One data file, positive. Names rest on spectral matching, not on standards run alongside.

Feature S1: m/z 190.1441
130.1232 100 C7H16NO+ (loss of C2H4O2)
131.8759 5
140.1451 5
142.1214 5 C8H16NO+ (loss of CH4O2)
156.8171 6
172.1339 85 C9H18NO2+ (loss of H2O)
180.8513 5
Identity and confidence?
Likely formula C9H19NO3 ([M+H]+, ion C9H20NO3+). (p = 0.82). RT = 610 s

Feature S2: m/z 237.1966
119.0854 13 C9H11+ (loss of C5H14N2O)
121.1012 4 C9H13+ (loss of C5H12N2O)
126.1276 4
138.1278 11 C9H16N+ (loss of C5H9NO)
140.1070 25
156.1381 4 C9H18NO+ (loss of C5H7N)
161.1326 62 C12H17+ (loss of C2H8N2O)
178.1591 100 C12H20N+ (loss of C2H5NO)
180.1383 62 C11H18NO+ (loss of C3H7N)
219.1858 8 C14H23N2+ (loss of H2O)
220.1695 5 C14H22NO+ (loss of NH3)
Best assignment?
Best ion formula, uncertain: C14H25N2O+. (p = 0.52). RT = 543 s

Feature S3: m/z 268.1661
208.1450 4
209.1288 100 C11H17N2O2+ (loss of C2H5NO)
226.1553 57 C11H20N3O2+ (loss of C2H2O)
250.1554 20 C13H20N3O2+ (loss of H2O)
What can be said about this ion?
Likely formula C13H21N3O3 ([M+H]+, ion C13H22N3O3+). Likely class: Carboxylic acids and derivatives. (p = 0.93). RT = 500 s.
Possible structures for C13H21N3O3 [M+H]+ (probability): 0.21 CC(=O)NCCCCC1NC(=O)C2CCCN2C1=O (in silico) | 0.79 other

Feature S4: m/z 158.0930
112.0870 100 C5H10N3+ (loss of CH2O2)
113.0710 4 C5H9N2O+ (loss of CH3NO)
115.0867 12 C5H11N2O+ (loss of HNCO)
116.0708 5 C5H10NO2+ (loss of CH2N2)
141.0662 13 C6H9N2O2+ (loss of NH3)
Which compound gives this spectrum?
Likely formula C6H11N3O2 ([M+H]+, ion C6H12N3O2+). Likely class: Carboxylic acids and derivatives. (p = 0.93). RT = 425 s.
Possible structures for C6H11N3O2 [M+H]+ (probability): 0.39 2-amino-5-(cyanoamino)pentanoic acid, N#CNCCCC(N)C(=O)O | 0.10 NC1=NCCCC(C(=O)O)N1 | 0.51 other

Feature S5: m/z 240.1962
112.0755 31 C6H10NO+ (loss of C8H16O)
114.0912 8 C6H12NO+ (loss of C8H14O)
123.1167 40 C9H15+ (loss of C5H11NO2)
126.1276 8 C8H16N+ (loss of C6H10O2)
128.1069 16 C7H14NO+ (loss of C7H12O)
135.1169 11 C10H15+ (loss of C4H11NO2)
152.1433 17 C10H18N+ (loss of C4H8O2)
163.1481 87 C12H19+ (loss of C2H7NO2)
168.1382 13 C10H18NO+ (loss of C4H8O)
170.1176 29 C9H16NO2+ (loss of C5H10)
180.1746 17 C12H22N+ (loss of C2H4O2)
181.1586 100 C12H21O+ (loss of C2H5NO)
182.1538 33 C11H20NO+ (loss of C3H6O)
222.1850 20 C14H24NO+ (loss of H2O)
Identity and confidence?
Composition C14H26NO2+; not identified further. (p = 0.95). RT = 2003 s

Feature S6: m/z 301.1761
239.1396 12 C12H19N2O3+ (loss of C2H6O2)
257.1500 100 C12H21N2O4+ (loss of C2H4O)
269.1500 17 C13H21N2O4+ (loss of CH4O)
283.1656 7 C14H23N2O4+ (loss of H2O)
Annotation?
C14H25N2O5+ fits the precursor and fragments; [M+H]+ of C14H24N2O5. Structure not assigned. RT = 524 s

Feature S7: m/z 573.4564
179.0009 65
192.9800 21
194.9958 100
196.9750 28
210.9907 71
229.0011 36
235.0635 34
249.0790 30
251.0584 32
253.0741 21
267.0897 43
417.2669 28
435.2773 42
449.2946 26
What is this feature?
No confident match or formula. RT = 1848 s

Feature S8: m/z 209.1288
125.0712 100 C6H9N2O+ (loss of C5H8O)
153.0660 18 C7H9N2O2+ (loss of C4H8)
163.0322 4
166.0980 4
167.1187 4 C9H15N2O+ (loss of C2H2O)
181.1340 43 C10H17N2O+ (loss of CO)
191.1183 9 C11H15N2O+ (loss of H2O)
What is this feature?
Composition C11H17N2O2+; not identified further. (p = 0.97). RT = 503 s

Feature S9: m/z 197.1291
127.0866 5 C6H11N2O+ (loss of C4H6O)
135.0919 100 C8H11N2+ (loss of C2H6O2)
136.0998 24
137.1076 75 C8H13N2+ (loss of C2H4O2)
149.1076 54 C9H13N2+ (loss of CH4O2)
161.1080 6 C10H13N2+ (loss of 2 H2O)
179.0816 6
179.1182 75 C10H15N2O+ (loss of H2O)
197.1286 31 C10H17N2O2+ (precursor)
Annotation?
Composition C10H17N2O2+; not identified further. (p = 1.00). RT = 382 s

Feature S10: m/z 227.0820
167.0604 9 C11H7N2+ (loss of C2H4O2)
185.0710 15 C11H9N2O+ (loss of C2H2O)
195.0553 55 C12H7N2O+ (loss of CH4O)
213.0659 100 C12H9N2O2+ (loss of CH2)
Best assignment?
Likely formula C13H10N2O2 ([M+H]+, ion C13H11N2O2+). (p = 1.00). RT = 811 s.
Possible structures for C13H10N2O2 [M+H]+ (probability): 0.30 methyl 9H-pyrido[3,4-b]indole-3-carboxylate, COC(=O)c1cc2c(cn1)[nH]c1ccccc12 | 0.10 COC(=O)c1[nH]ccc2c3ccccc3nc1-2 | 0.60 other

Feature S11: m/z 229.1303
114.0664 81 C4H8N3O+ (loss of C5H9NO2)
116.0708 53 C5H10NO2+ (loss of C4H7N3O)
153.0664 15 C7H9N2O2+ (loss of C2H8N2O)
166.0980 100 C8H12N3O+ (loss of CH5NO2)
167.0818 6 C8H11N2O2+ (loss of CH6N2O)
168.1136 4
183.1247 8 C8H15N4O+ (loss of CH2O2)
184.1084 17 C8H14N3O2+ (loss of CH3NO)
185.0925 52 C8H13N2O3+ (loss of CH4N2)
197.0925 13
211.1208 88
212.1035 49 C9H14N3O3+ (loss of NH3)
Identity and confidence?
Likely formula C9H16N4O3 ([M+H]+, ion C9H17N4O3+). Likely class: Carboxylic acids and derivatives. (p = 0.89). RT = 295 s

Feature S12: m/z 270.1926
182.1650 7 C10H20N3+ (loss of C2H4N2O2)
210.1601 11 C11H20N3O+ (loss of CH4N2O)
211.1441 100 C11H19N2O2+ (loss of CH5N3)
228.1700 4
236.1395 3
253.1659 76 C12H21N4O2+ (loss of NH3)
Identity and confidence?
Likely formula C12H23N5O2 ([M+H]+, ion C12H24N5O2+). Likely class: Carboxylic acids and derivatives. (p = 0.99). RT = 567 s.
Possible structures for C12H23N5O2 [M+H]+ (probability): 0.43 cyclo(L-Leu-Arg), CC(C)CC1NC(=O)C(CCCNC(=N)N)NC1=O | 0.04 CCC(C)C1NC(=O)C(CCCNC(=N)N)NC1=O (in silico) | 0.53 other

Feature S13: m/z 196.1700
119.0853 45 C9H11+ (loss of C3H11NO)
121.1009 40 C9H13+ (loss of C3H9NO)
130.9818 4
138.1278 7 C9H16N+ (loss of C3H6O)
140.1062 5
153.9976 10
161.1324 100 C12H17+ (loss of H2O + NH3)
178.1589 7 C12H20N+ (loss of H2O)
179.1431 11 C12H19O+ (loss of NH3)
What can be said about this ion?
Composition C12H22NO+; not identified further. (p = 0.99). RT = 578 s

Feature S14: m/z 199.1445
112.0752 14 C6H10NO+ (loss of C4H9NO)
112.1117 4
114.0911 13 C6H12NO+ (loss of C4H7NO)
122.0960 52 C8H12N+ (loss of C2H7NO2)
123.0801 6 C8H11O+ (loss of C2H8N2O)
130.0860 4
139.1227 18 C8H15N2+ (loss of C2H4O2)
140.1067 100
141.0907 4 C8H13O2+ (loss of C2H6N2)
142.0863 9 C7H12NO2+ (loss of C3H7N)
157.1330 5 C8H17N2O+ (loss of C2H2O)
171.1490 25 C9H19N2O+ (loss of CO)
181.1331 27 C10H17N2O+ (loss of H2O)
182.1171 10
What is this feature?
Composition C10H19N2O2+; not identified further. (p = 0.97). RT = 917 s

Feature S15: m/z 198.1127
138.0911 99 C8H12NO+ (loss of C2H4O2)
139.0751 31 C8H11O2+ (loss of C2H5NO)
156.1016 100 C8H14NO2+ (loss of C2H2O)
180.1014 14 C10H14NO2+ (loss of H2O)
180.1217 3
Best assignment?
Likely formula C10H15NO3 ([M+H]+, ion C10H16NO3+). (p = 0.76). RT = 648 s

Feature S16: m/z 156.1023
110.0965 14 C7H12N+ (loss of CH2O2)
113.0599 5 C6H9O2+ (loss of C2H5N)
121.0651 4
128.1074 3
138.0915 100 C8H12NO+ (loss of H2O)
139.0755 64 C8H11O2+ (loss of NH3)
Which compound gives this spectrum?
Likely formula C8H13NO2 ([M+H]+, ion C8H14NO2+). (p = 0.94). RT = 569 s

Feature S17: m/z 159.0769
113.0710 100 C5H9N2O+ (loss of CH2O2)
115.0866 16 C5H11N2O+ (loss of CO2)
117.0659 15 C4H9N2O2+ (loss of C2H2O)
141.0662 5 C6H9N2O2+ (loss of H2O)
Annotation?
Likely formula C6H10N2O3 ([M+H]+, ion C6H11N2O3+). Likely class: Carboxylic acids and derivatives. (p = 0.90). RT = 254 s.
Possible structures for C6H10N2O3 [M+H]+ (probability): 0.47 5-hydroxyectoine, CC1=NC(C(=O)O)C(O)CN1 | 0.08 5-hydroxy-2-methylidene-1,3-diazinane-4-carboxylic acid, C=C1NCC(O)C(C(=O)O)N1 | 0.45 other

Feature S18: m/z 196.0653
110.0598 9
112.9715 3
123.0667 4
130.9821 5
148.0617 70 C6H6N5+ (loss of CH4S)
153.9977 16
154.0442 5 C6H8N3S+ (loss of CH2N2)
166.0732 3
178.0857 12
179.0385 100 C7H7N4S+ (loss of NH3)
196.0667 9 C7H10N5S+ (precursor)
Identity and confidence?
Likely formula C7H9N5S ([M+H]+, ion C7H10N5S+). (p = 0.99). RT = 512 s

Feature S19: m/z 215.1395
111.0913 9 C6H11N2+ (loss of C4H8O3)
126.0913 3
129.1019 100 C6H13N2O+ (loss of C4H6O2)
153.1020 3
155.0814 3
171.1126 20 C8H15N2O2+ (loss of C2H4O)
183.0764 4
183.1123 15 C9H15N2O2+ (loss of CH4O)
197.0933 3
197.1113 11
197.1285 44 C10H17N2O2+ (loss of H2O)
Annotation?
Likely formula C10H18N2O3 ([M+H]+, ion C10H19N2O3+). (p = 0.87). RT = 437 s

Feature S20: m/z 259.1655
124.1125 11 C8H14N+ (loss of C4H9NO4)
126.0921 6 C7H12NO+ (loss of C5H11NO3)
130.0865 7 C6H12NO2+ (loss of C6H11NO2)
140.1075 27
156.1024 12 C8H14NO2+ (loss of C4H9NO2)
165.0243 14
174.1132 6 C8H16NO3+ (loss of C4H7NO)
182.1184 9
199.1449 59 C10H19N2O2+ (loss of C2H4O2)
200.1294 8
217.1547 14 C10H21N2O3+ (loss of C2H2O)
217.9409 24
235.9526 10
241.1555 100 C12H21N2O3+ (loss of H2O)
What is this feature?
Likely formula C12H22N2O4 ([M+H]+, ion C12H23N2O4+). (p = 0.81). RT = 602 s

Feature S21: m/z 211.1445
135.0920 20 C8H11N2+ (loss of C3H8O2)
140.0709 8 C7H10NO2+ (loss of C4H9N)
149.1077 14 C9H13N2+ (loss of C2H6O2)
152.0710 49 C8H10NO2+ (loss of C3H9N)
179.1184 100 C10H15N2O+ (loss of CH4O)
193.0978 4
193.1340 16 C11H17N2O+ (loss of H2O)
Identity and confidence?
Best ion formula, uncertain: C11H19N2O2+. (p = 0.68). RT = 473 s

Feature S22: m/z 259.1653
130.0864 6 C6H12NO2+ (loss of C6H11NO2)
140.1071 19
164.1074 4
182.1177 22
199.1443 46 C10H19N2O2+ (loss of C2H4O2)
200.1286 4
217.9403 46
225.1601 7
235.9508 15
241.1550 100 C12H21N2O3+ (loss of H2O)
241.1995 6
241.2727 7
Identity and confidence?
Composition C12H23N2O4+; not identified further. (p = 0.99). RT = 1750 s

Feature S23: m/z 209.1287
125.0708 67 C6H9N2O+ (loss of C5H8O)
149.1072 4
153.0658 13 C7H9N2O2+ (loss of C4H8)
191.1178 100 C11H15N2O+ (loss of H2O)
What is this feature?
Composition C11H17N2O2+; not identified further. (p = 0.98). RT = 566 s

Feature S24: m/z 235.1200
110.0714 94 C5H8N3+ (loss of C6H7NO2)
138.0665 8 C6H8N3O+ (loss of C5H7NO)
162.1030 100 C9H12N3+ (loss of C2H3NO2)
166.0615 88 C7H8N3O2+ (loss of C4H7N)
179.1071 26
190.0980 18 C10H12N3O+ (loss of CH3NO)
191.1293 4
207.1245 77 C10H15N4O+ (loss of CO)
217.1089 25 C11H13N4O+ (loss of H2O)
218.0928 5
Annotation?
C11H14N4O2, [M+H]+: Cyclo(his-pro) or an isomer (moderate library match). O=C1NC(Cc2cnc[nH]2)C(=O)N2CCCC12. (Organic acids and derivatives / Carboxylic acids and derivatives). RT = 386 s

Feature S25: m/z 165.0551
119.0492 34 C8H7O+ (loss of CH2O2)
123.0442 26 C7H7O2+ (loss of C2H2O)
137.0602 7 C8H9O2+ (loss of CO)
147.0444 100 C9H7O2+ (loss of H2O)
Annotation?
Composition C9H9O3+; not identified further. Likely class: Cinnamic acids and derivatives. (p = 1.00). RT = 477 s

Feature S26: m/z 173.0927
111.0443 5 C6H7O2+ (loss of CH6N2O)
113.0715 48 C5H9N2O+ (loss of C2H4O2)
114.0555 100 C5H8NO2+ (loss of C2H5NO)
117.0663 7 C4H9N2O2+ (loss of C3H4O)
127.0874 57 C6H11N2O+ (loss of CH2O2)
128.0714 14 C6H10NO2+ (loss of CH3NO)
141.0665 5 C6H9N2O2+ (loss of CH4O)
155.0713 15
155.0825 6 C7H11N2O2+ (loss of H2O)
156.0665 30
Which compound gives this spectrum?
Likely formula C7H12N2O3 ([M+H]+, ion C7H13N2O3+). Likely class: Carboxylic acids and derivatives. (p = 0.82). RT = 273 s.
Possible structures for C7H12N2O3 [M+H]+ (probability): 0.07 4-amino-4-oxo-2-(prop-2-enylamino)butanoic acid, C=CCNC(CC(N)=O)C(=O)O | 0.04 Glycyl-L-proline, NCC(=O)N1CCCC1C(=O)O | 0.89 other

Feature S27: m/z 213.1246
121.0764 8 C7H9N2+ (loss of C3H8O3)
135.0924 39 C8H11N2+ (loss of C2H6O3)
149.1080 4 C9H13N2+ (loss of CH2O2 + H2O)
151.0880 3
165.1035 13
177.1032 34 C10H13N2O+ (loss of 2 H2O)
195.1137 100 C10H15N2O2+ (loss of H2O)
Which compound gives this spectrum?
Likely formula C10H16N2O3 ([M+H]+, ion C10H17N2O3+). (p = 0.96). RT = 272 s

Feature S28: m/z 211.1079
135.0918 9 C8H11N2+ (loss of C2H4O3)
140.0708 16 C7H10NO2+ (loss of C3H5NO)
149.1075 6 C9H13N2+ (loss of CH2O3)
152.0708 100 C8H10NO2+ (loss of C2H5NO)
169.0975 4
179.1182 47
193.0974 5 C10H13N2O2+ (loss of H2O)
193.1337 7
Best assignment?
Best ion formula, uncertain: C10H15N2O3+. (p = 0.74). RT = 479 s.
Possible structures for C10H14N2O3 [M+H]+ (probability): 0.53 CC(=O)NCc1c(CO)cnc(C)c1O | 0.47 other

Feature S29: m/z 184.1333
110.0599 3
112.0756 3
124.0756 5 C7H10NO+ (loss of C3H8O)
124.1118 13 C8H14N+ (loss of C2H4O2)
125.0958 100 C8H13O+ (loss of C2H5NO)
126.0914 5 C7H12NO+ (loss of C3H6O)
140.1067 3
142.0867 7 C7H12NO2+ (loss of C3H6)
142.1224 10 C8H16NO+ (loss of C2H2O)
166.1226 21 C10H16NO+ (loss of H2O)
Identity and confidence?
Likely formula C10H17NO2 ([M+H]+, ion C10H18NO2+). (p = 0.77). RT = 669 s

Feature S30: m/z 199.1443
112.0757 14 C6H10NO+ (loss of C4H9NO)
112.1128 5 C7H14N+ (loss of C3H5NO2)
114.0912 18 C6H12NO+ (loss of C4H7NO)
122.0963 57 C8H12N+ (loss of C2H7NO2)
123.0810 6 C8H11O+ (loss of C2H8N2O)
124.0764 4 C7H10NO+ (loss of C3H9NO)
139.1231 23 C8H15N2+ (loss of C2H4O2)
140.1069 100
141.0918 5 C8H13O2+ (loss of C2H6N2)
142.0862 9 C7H12NO2+ (loss of C3H7N)
157.1334 8 C8H17N2O+ (loss of C2H2O)
171.1492 25 C9H19N2O+ (loss of CO)
181.1339 34 C10H17N2O+ (loss of H2O)
182.1177 11
Annotation?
Composition C10H19N2O2+; not identified further. (p = 0.97). RT = 827 s

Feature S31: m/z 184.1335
110.0600 6 C6H8NO+ (loss of C4H10O)
112.0757 7 C6H10NO+ (loss of C4H8O)
124.0758 7 C7H10NO+ (loss of C3H8O)
124.1120 9 C8H14N+ (loss of C2H4O2)
125.0961 100 C8H13O+ (loss of C2H5NO)
126.0912 9 C7H12NO+ (loss of C3H6O)
141.9797 3
142.0861 11 C7H12NO2+ (loss of C3H6)
142.1225 9 C8H16NO+ (loss of C2H2O)
143.1070 4
166.1227 28 C10H16NO+ (loss of H2O)
What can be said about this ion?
Composition C10H18NO2+; not identified further. (p = 0.99). RT = 641 s

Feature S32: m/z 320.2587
149.1328 7 C11H17+ (loss of C9H17NO2)
167.1435 11 C11H19O+ (loss of C9H15NO)
178.1229 11 C11H16NO+ (loss of C9H18O)
179.1436 9 C12H19O+ (loss of C8H15NO)
193.1590 11 C13H21O+ (loss of C7H13NO)
218.1544 7 C14H20NO+ (loss of C6H14O)
221.1905 11 C15H25O+ (loss of C5H9NO)
236.1647 8 C14H22NO2+ (loss of C6H12)
246.2220 11 C17H28N+ (loss of C3H6O2)
261.2217 22 C18H29O+ (loss of C2H5NO)
262.2169 100 C17H28NO+ (loss of C3H6O)
264.2330 9 C17H30NO+ (loss of C3H4O)
279.2324 43 C18H31O2+ (loss of C2H3N)
302.2483 26 C20H32NO+ (loss of H2O)
What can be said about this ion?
Composition C20H34NO2+; not identified further. (p = 0.99). RT = 1278 s

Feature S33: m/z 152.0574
110.0349 8 C4H4N3O+ (loss of CH2N2)
134.0605 41
135.0303 100 C5H3N4O+ (loss of NH3)
145.8264 4
Annotation?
Composition C5H6N5O+; not identified further. (p = 0.92). RT = 388 s

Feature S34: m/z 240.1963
112.0760 47 C6H10NO+ (loss of C8H16O)
123.1172 52 C9H15+ (loss of C5H11NO2)
126.1282 11 C8H16N+ (loss of C6H10O2)
128.1075 23 C7H14NO+ (loss of C7H12O)
135.1174 11 C10H15+ (loss of C4H11NO2)
140.1440 10 C9H18N+ (loss of C5H8O2)
152.1440 31 C10H18N+ (loss of C4H8O2)
163.1489 100 C12H19+ (loss of C2H7NO2)
168.1391 17 C10H18NO+ (loss of C4H8O)
170.1183 47 C9H16NO2+ (loss of C5H10)
180.1754 19 C12H22N+ (loss of C2H4O2)
181.1595 97 C12H21O+ (loss of C2H5NO)
182.1546 45 C11H20NO+ (loss of C3H6O)
222.1861 16 C14H24NO+ (loss of H2O)
Best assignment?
Composition C14H26NO2+; not identified further. (p = 0.95). RT = 957 s

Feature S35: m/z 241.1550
111.0918 4
112.0757 21 C6H10NO+ (loss of C6H11NO2)
122.0965 34 C8H12N+ (loss of C4H9NO3)
123.0805 4
130.0862 6 C6H12NO2+ (loss of C6H9NO)
139.1231 6 C8H15N2+ (loss of C4H6O3)
140.1072 34
142.0866 6 C7H12NO2+ (loss of C5H9NO)
164.1071 8 C10H14NO+ (loss of C2H7NO2)
181.1338 49 C10H17N2O+ (loss of C2H4O2)
182.1179 17
197.1288 62 C10H17N2O2+ (loss of C2H4O)
199.1443 100 C10H19N2O2+ (loss of C2H2O)
223.1444 16 C12H19N2O2+ (loss of H2O)
Best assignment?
Likely formula C12H20N2O3 ([M+H]+, ion C12H21N2O3+). (p = 0.83). RT = 572 s

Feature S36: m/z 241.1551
112.0757 20 C6H10NO+ (loss of C6H11NO2)
122.0965 33 C8H12N+ (loss of C4H9NO3)
123.0805 4 C8H11O+ (loss of C4H10N2O2)
130.0864 6 C6H12NO2+ (loss of C6H9NO)
139.1233 6 C8H15N2+ (loss of C4H6O3)
140.1072 29
142.0866 4 C7H12NO2+ (loss of C5H9NO)
164.1072 9 C10H14NO+ (loss of C2H7NO2)
181.1338 44 C10H17N2O+ (loss of C2H4O2)
182.1178 16
197.1288 100 C10H17N2O2+ (loss of C2H4O)
199.1443 98 C10H19N2O2+ (loss of C2H2O)
209.1287 10 C11H17N2O2+ (loss of CH4O)
223.1443 14 C12H19N2O2+ (loss of H2O)
What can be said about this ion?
Composition C12H21N2O3+; not identified further. (p = 0.99). RT = 603 s

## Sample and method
Organism: Actinomycetes
Run details: extract: dichloromethane/methanol
Study: T ISH SEVEN STRAIN MODELLING
Repository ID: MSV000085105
